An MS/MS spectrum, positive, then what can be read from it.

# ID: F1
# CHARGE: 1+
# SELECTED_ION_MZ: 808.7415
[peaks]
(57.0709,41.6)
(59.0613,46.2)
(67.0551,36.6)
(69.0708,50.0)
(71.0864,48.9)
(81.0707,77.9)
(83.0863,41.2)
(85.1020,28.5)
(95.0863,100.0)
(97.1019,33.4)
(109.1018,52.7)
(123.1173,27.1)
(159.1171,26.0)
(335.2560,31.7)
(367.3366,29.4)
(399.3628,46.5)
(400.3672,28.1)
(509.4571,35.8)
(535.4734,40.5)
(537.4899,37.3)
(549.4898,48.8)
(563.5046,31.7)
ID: triacylglycerol; TG 47:1; C50H94O6; [M+NH4]+. RT = 975 s.
Fragment ions: 563.5046: C36H67O4+; 549.4898: C35H65O4+; 537.4899: C34H65O4+; 535.4734: C34H63O4+; 509.4571: C32H61O4+; 399.3628: C28H47O+; 367.3366: C27H43+; 159.1171: C12H15+; 123.1173: C9H15+; 109.1018: C8H13+; 97.1019: C7H13+; 95.0863: C7H11+; 85.1020: C6H13+; 83.0863: C6H11+; 81.0707: C6H9+; 71.0864: C5H11+; 69.0708: C5H9+; 67.0551: C5H7+; 57.0709: C4H9+

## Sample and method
Organism: Homo sapiens
MS platform: Q-Exactive
Preparation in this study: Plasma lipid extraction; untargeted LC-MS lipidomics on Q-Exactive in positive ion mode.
Method: positive mode LC-MS, Q-Exactive
Clinical group: early-stage lung cancer
Material: plasma
Title: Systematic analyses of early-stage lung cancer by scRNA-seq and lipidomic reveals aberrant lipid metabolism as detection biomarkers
